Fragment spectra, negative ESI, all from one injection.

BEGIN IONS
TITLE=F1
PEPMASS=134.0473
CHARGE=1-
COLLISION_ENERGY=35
134.0468 999 C5H4N5- (precursor)
116.9204 31
107.0360 326 C4H3N4- (loss of HCN)
101.9336 18
93.0091 28
92.0251 135 C4H2N3- (loss of CH2N2)
87.9982 8
80.9649 43
80.0251 7 C3H2N3- (loss of C2H2N2)
79.9571 43
76.9901 8
68.0251 10
65.0142 34 C3HN2- (loss of C2H3N3)
END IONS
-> Neutral formula C5H5N5 ([M-H]-); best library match Adenine, SMILES Nc1ncnc2[nH]cnc12. Regioisomers cannot be ruled out by MS2. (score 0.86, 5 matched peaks). Observed at 77 s.

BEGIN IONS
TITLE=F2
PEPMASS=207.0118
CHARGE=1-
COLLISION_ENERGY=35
207.0116 999 C10H7O3S- (precursor)
143.0499 559 C10H7O- (loss of O2S)
115.0550 16
79.9571 316
END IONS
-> Likely formula C10H8O3S ([M-H]-, ion C10H7O3S-). Observed at 82 s.
Structure candidates for C10H8O3S [M-H]-, most likely first: 30% 2-Naphthalenesulfonic acid, O=S(=O)(O)c1ccc2ccccc2c1; 20% 1-naphthalenesulfonate, O=S(=O)(O)c1cccc2ccccc12; 50% not listed

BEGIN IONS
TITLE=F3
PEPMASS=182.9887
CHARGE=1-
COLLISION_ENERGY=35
115.9204 62
112.9853 829 C2F3O2- (loss of CHF3)
109.0167 21
68.9955 999 CF3-
61.9881 651
END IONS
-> Composition C3HF6O2-; not identified further. Class: Organooxygen compounds. Observed at 83 s.

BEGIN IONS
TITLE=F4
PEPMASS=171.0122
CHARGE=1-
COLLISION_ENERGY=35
171.0119 999 C7H7O3S- (precursor)
153.0922 18
127.1128 26
127.0760 18
123.0451 14
111.0813 12
107.0500 296 C7H7O- (loss of O2S)
83.0503 11
79.9571 520
59.0135 28 C2H3O2-
57.0342 11
END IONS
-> Composition C7H7O3S-; not identified further. Class: Benzene and substituted derivatives. Observed at 85 s.

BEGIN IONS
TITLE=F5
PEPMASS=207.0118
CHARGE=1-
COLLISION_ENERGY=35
207.0117 999 C10H7O3S- (precursor)
143.0499 550 C10H7O- (loss of O2S)
115.0550 19
79.9571 244
END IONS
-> Likely formula C10H8O3S ([M-H]-, ion C10H7O3S-). Observed at 87 s.
Structure candidates for C10H8O3S [M-H]-, most likely first: 30% 2-Naphthalenesulfonic acid, O=S(=O)(O)c1ccc2ccccc2c1; 20% 1-naphthalenesulfonate, O=S(=O)(O)c1cccc2ccccc12; 50% not listed

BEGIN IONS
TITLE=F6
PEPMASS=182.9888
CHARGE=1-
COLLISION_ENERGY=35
153.0064 20
112.9853 794 C2F3O2- (loss of CHF3)
109.0166 20
68.9955 999 CF3-
61.9881 823
57.0344 22
END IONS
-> Composition C3HF6O2-; not identified further. Observed at 88 s.

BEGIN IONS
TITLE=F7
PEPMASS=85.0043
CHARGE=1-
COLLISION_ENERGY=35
85.0040 999 C2HN2O2- (precursor)
68.0013 26 C2N2O-•
57.9931 71 CNO2- (loss of HCN)
END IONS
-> Likely formula C2H2N2O2 ([M-H]-, ion C2HN2O2-). Observed at 91 s.
Structure candidates for C2H2N2O2 [M-H]-, most likely first: 50% 1-cyano-N-hydroxyformamide, N#CC(=O)NO; 7% Furoxan, [O-][n+]1ccno1; 43% not listed

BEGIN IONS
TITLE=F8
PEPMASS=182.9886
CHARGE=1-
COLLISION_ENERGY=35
112.9853 832 C2F3O2- (loss of CHF3)
109.0167 33
68.9955 999 CF3-
61.9881 892
END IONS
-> Composition C3HF6O2-; not identified further. Class: Organooxygen compounds. Observed at 94 s.

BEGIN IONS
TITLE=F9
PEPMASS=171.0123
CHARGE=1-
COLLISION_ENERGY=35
171.0119 999 C7H7O3S- (precursor)
153.0921 27
128.9828 25
127.1126 21
127.0764 27
111.0815 21
109.0659 17
107.0500 237 C7H7O- (loss of O2S)
106.0422 14
99.0813 17
83.0500 20 C5H7O- (loss of C2O2S)
79.9571 497
71.0500 15
59.0136 30 C2H3O2-
57.0343 18
END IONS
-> Composition C7H7O3S-; not identified further. Class: Benzene and substituted derivatives. Observed at 95 s.

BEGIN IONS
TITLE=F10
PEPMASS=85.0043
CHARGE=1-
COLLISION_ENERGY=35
85.0040 999 C2HN2O2- (precursor)
68.0014 16 C2N2O-•
66.0627 14
57.9931 85 CNO2- (loss of HCN)
51.9442 12
END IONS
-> Likely formula C2H2N2O2 ([M-H]-, ion C2HN2O2-). Observed at 96 s.
Structure candidates for C2H2N2O2 [M-H]-, most likely first: 30% 1-cyano-N-hydroxyformamide, N#CC(=O)NO; 9% Furoxan, [O-][n+]1ccno1; 61% not listed

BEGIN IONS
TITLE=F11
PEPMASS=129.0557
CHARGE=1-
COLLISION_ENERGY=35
129.0554 343 C6H9O3- (precursor)
111.0451 102 C6H7O2- (loss of H2O)
101.0243 52 C4H5O3- (loss of C2H4)
93.9597 48
87.0085 425 C3H3O3- (loss of C3H6)
85.0657 116 C5H9O- (loss of CO2)
85.0292 999 C4H5O2- (loss of C2H4O)
84.9428 106
83.0500 178 C5H7O- (loss of CH2O2)
73.0403 69
71.0136 58 C3H3O2- (loss of C3H6O)
69.0527 47
64.0182 48
60.0088 403
59.0135 314 C2H3O2- (loss of C4H6O)
58.0296 63
57.0343 373 C3H5O- (loss of C3H4O2)
END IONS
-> Composition C6H9O3-; not identified further. Observed at 98 s.

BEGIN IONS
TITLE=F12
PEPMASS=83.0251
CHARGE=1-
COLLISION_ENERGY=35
83.0248 999 C3H3N2O- (precursor)
68.0013 200 C2N2O-•
61.0690 23
58.9691 23
END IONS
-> Likely formula C3H4N2O ([M-H]-, ion C3H3N2O-). Observed at 99 s.
Structure candidates for C3H4N2O [M-H]-, most likely first: 14% 1,3-Dihydroimidazol-2-one, O=c1[nH]cc[nH]1; 86% not listed

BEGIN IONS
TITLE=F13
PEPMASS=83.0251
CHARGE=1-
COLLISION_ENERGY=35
83.0247 999 C3H3N2O- (precursor)
73.0615 15
68.0013 289 C2N2O-•
52.9022 16
END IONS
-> Likely formula C3H4N2O ([M-H]-, ion C3H3N2O-). Observed at 104 s.
Structure candidates for C3H4N2O [M-H]-, most likely first: 14% 1,3-Dihydroimidazol-2-one, O=c1[nH]cc[nH]1; 86% not listed

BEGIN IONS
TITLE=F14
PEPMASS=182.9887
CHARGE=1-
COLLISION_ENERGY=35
112.9853 860 C2F3O2- (loss of CHF3)
68.9955 999 CF3-
61.9881 428
END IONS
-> Composition C3HF6O2-; not identified further. Class: Organooxygen compounds. Observed at 104 s.

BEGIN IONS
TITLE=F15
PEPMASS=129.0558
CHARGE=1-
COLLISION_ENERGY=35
129.0554 542 C6H9O3- (precursor)
111.0451 177 C6H7O2- (loss of H2O)
87.0085 999 C3H3O3- (loss of C3H6)
86.0243 135
85.0657 185 C5H9O- (loss of CO2)
85.0292 989 C4H5O2- (loss of C2H4O)
84.9429 278
83.0499 246 C5H7O- (loss of CH2O2)
81.1004 91
60.0088 661
59.0135 480 C2H3O2- (loss of C4H6O)
58.0295 92
57.0342 648 C3H5O- (loss of C3H4O2)
END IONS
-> Composition C6H9O3-; not identified further. Observed at 105 s.

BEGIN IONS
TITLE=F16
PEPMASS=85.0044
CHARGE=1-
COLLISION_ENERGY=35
85.0041 999 C2HN2O2- (precursor)
73.9849 11
57.9932 70 CNO2- (loss of HCN)
50.0728 12
END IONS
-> Likely formula C2H2N2O2 ([M-H]-, ion C2HN2O2-). Observed at 106 s.
Structure candidates for C2H2N2O2 [M-H]-, most likely first: 28% 1-cyano-N-hydroxyformamide, N#CC(=O)NO; 72% not listed

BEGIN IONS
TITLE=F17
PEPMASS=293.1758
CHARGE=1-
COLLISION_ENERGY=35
293.1770 161 C17H25O4- (precursor)
275.8792 38
274.8802 240
249.1862 54 C16H25O2- (loss of CO2)
236.1052 683 C13H16O4-•
232.9242 218
230.9857 35
221.1542 999 C14H21O2- (loss of C3H4O2)
220.1463 508 C14H20O2-•
214.9136 117
205.1230 68 C13H17O2- (loss of C4H8O2)
193.1594 150 C13H21O-
192.1152 120 C12H16O2-•
177.0919 51 C11H13O2-
136.0891 79
96.9597 77
71.0137 54 C3H3O2-
61.9881 245
END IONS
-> Composition C17H25O4-; not identified further. Observed at 106 s.

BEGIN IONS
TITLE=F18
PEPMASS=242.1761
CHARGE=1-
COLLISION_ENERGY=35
242.1758 999 C13H24NO3- (precursor)
225.1490 381 C13H21O3- (loss of NH3)
224.1654 59 C13H22NO2- (loss of H2O)
213.9157 42
198.1129 37 C10H16NO3- (loss of C3H8)
182.9881 52
181.1594 285 C12H21O- (loss of CH3NO2)
172.9221 29
156.9955 25
135.9448 33
130.1583 27
112.9852 109
103.9199 141
97.9842 24
68.9954 42
61.9880 57
59.0136 29 C2H3O2-
END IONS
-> Composition C13H24NO3-; not identified further. Class: Fatty Acyls. Observed at 107 s.

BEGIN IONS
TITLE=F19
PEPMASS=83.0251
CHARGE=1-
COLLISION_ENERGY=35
83.0248 999 C3H3N2O- (precursor)
76.8771 9
68.0013 250 C2N2O-•
67.1010 10
END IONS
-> Likely formula C3H4N2O ([M-H]-, ion C3H3N2O-). Observed at 108 s.
Structure candidates for C3H4N2O [M-H]-, most likely first: 32% 1,3-Dihydroimidazol-2-one, O=c1[nH]cc[nH]1; 68% not listed

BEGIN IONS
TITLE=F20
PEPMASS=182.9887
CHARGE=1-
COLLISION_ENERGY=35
112.9852 818 C2F3O2- (loss of CHF3)
68.9954 999 CF3-
61.9880 225
END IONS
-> Composition C3HF6O2-; not identified further. Observed at 109 s.

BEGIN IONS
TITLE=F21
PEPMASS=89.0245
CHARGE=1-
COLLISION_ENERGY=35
89.0241 999 C3H5O3- (precursor)
67.9436 76
62.0033 87
59.0135 291 C2H3O2- (loss of CH2O)
END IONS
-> Likely formula C3H6O3 ([M-H]-, ion C3H5O3-). Observed at 110 s.
Structure candidates for C3H6O3 [M-H]-, most likely first: 37% 3-hydroxypropionic acid, O=C(O)CCO; 10% 3-(hydroxymethyl)oxiran-2-ol, OCC1OC1O; 10% Methoxyacetic acid, COCC(=O)O; 43% not listed

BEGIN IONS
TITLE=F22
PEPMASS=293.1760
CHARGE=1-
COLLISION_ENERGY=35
293.1761 126 C17H25O4- (precursor)
275.8787 43
274.8804 248
249.1858 58 C16H25O2- (loss of CO2)
236.1051 596 C13H16O4-•
232.9244 183
221.1542 999 C14H21O2- (loss of C3H4O2)
220.1463 534 C14H20O2-•
214.9137 180
205.1229 61 C13H17O2- (loss of C4H8O2)
193.1595 138 C13H21O-
192.1154 124 C12H16O2-•
177.0918 40
136.0890 61
135.9449 24
96.9598 66
71.0136 54 C3H3O2-
61.9881 128
END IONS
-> Composition C17H25O4-; not identified further. Class: Prenol lipids. Observed at 111 s.

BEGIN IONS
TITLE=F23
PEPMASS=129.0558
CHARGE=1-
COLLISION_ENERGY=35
129.0554 667 C6H9O3- (precursor)
123.9333 72
111.0448 436 C6H7O2- (loss of H2O)
87.0085 999 C3H3O3- (loss of C3H6)
86.0244 120
85.0656 363 C5H9O- (loss of CO2)
85.0293 867 C4H5O2- (loss of C2H4O)
84.9428 258
83.0499 339 C5H7O- (loss of CH2O2)
81.0342 152 C5H5O- (loss of CH4O2)
69.0092 86
60.0088 696
59.0135 427 C2H3O2- (loss of C4H6O)
58.0295 79
57.0343 527 C3H5O- (loss of C3H4O2)
END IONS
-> Composition C6H9O3-; not identified further. Observed at 112 s.

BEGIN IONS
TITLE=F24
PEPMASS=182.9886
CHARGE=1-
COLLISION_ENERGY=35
112.9852 831 C2F3O2- (loss of CHF3)
109.0167 23
68.9955 999 CF3-
61.9880 157
END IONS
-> Composition C3HF6O2-; not identified further. Observed at 114 s.

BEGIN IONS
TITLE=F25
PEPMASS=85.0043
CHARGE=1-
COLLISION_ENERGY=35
85.0041 999 C2HN2O2- (precursor)
68.0013 16 C2N2O-•
67.0234 12
57.9932 79 CNO2- (loss of HCN)
53.9973 13
END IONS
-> Likely formula C2H2N2O2 ([M-H]-, ion C2HN2O2-). Observed at 115 s.
Structure candidates for C2H2N2O2 [M-H]-, most likely first: 30% 1-cyano-N-hydroxyformamide, N#CC(=O)NO; 7% Furoxan, [O-][n+]1ccno1; 3% N-(2-hydroxyiminoethenylidene)hydroxylamine, ON=C=C=NO; 60% not listed

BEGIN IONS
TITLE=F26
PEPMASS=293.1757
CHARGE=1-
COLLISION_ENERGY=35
293.1758 131 C17H25O4- (precursor)
275.8795 53
274.8801 269
249.1853 48 C16H25O2- (loss of CO2)
236.1049 583 C13H16O4-•
233.9237 26
232.9241 252
221.1539 999 C14H21O2- (loss of C3H4O2)
220.1461 500 C14H20O2-•
214.9135 199
205.1228 57 C13H17O2- (loss of C4H8O2)
193.1594 132 C13H21O-
192.1152 105 C12H16O2-•
177.0919 54 C11H13O2-
136.0888 75
96.9597 99
71.0135 45 C3H3O2-
61.9880 119
END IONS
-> Composition C17H25O4-; not identified further. Class: Prenol lipids. Observed at 116 s.

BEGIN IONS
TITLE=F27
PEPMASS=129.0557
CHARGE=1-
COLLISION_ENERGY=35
129.0554 999 C6H9O3- (precursor)
111.0449 371 C6H7O2- (loss of H2O)
96.9675 64
87.0084 959 C3H3O3- (loss of C3H6)
86.0243 103
85.0656 355 C5H9O- (loss of CO2)
85.0291 744 C4H5O2- (loss of C2H4O)
84.9427 266
83.0499 496 C5H7O- (loss of CH2O2)
81.0342 145 C5H5O- (loss of CH4O2)
71.0136 89 C3H3O2- (loss of C3H6O)
69.0092 104
68.9979 106 C3HO2- (loss of C3H8O)
60.0088 693
59.0135 400 C2H3O2- (loss of C4H6O)
58.9869 65
57.0342 509 C3H5O- (loss of C3H4O2)
END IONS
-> Composition C6H9O3-; not identified further. Observed at 117 s.

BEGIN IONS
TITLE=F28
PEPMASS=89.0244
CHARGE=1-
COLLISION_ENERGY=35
89.0240 999 C3H5O3- (precursor)
89.0218 131
71.0135 78 C3H3O2- (loss of H2O)
59.0135 342 C2H3O2- (loss of CH2O)
END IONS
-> Likely formula C3H6O3 ([M-H]-, ion C3H5O3-). Class: Organooxygen compounds. Observed at 118 s.
Structure candidates for C3H6O3 [M-H]-, most likely first: 18% Glyceraldehyde, O=CC(O)CO; 16% 3-hydroxypropionic acid, O=C(O)CCO; 5% Lactic acid, CC(O)C(=O)O; 61% not listed

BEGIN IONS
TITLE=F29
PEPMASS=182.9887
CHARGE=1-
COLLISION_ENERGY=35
112.9853 876 C2F3O2- (loss of CHF3)
109.0167 30
68.9955 999 CF3-
61.9881 140
END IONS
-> Composition C3HF6O2-; not identified further. Class: Organooxygen compounds. Observed at 119 s.

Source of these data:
Sample origin: Homo sapiens
Instrument: Thermo Orbitrap Fusion Lumos Tribrid
Run details: clinical group: leukemia; material: pre-infusion CD19 CAR-T cells; method: HILIC negative mode; sample source: CAR-T cells; outcome: Short term responders
Dataset: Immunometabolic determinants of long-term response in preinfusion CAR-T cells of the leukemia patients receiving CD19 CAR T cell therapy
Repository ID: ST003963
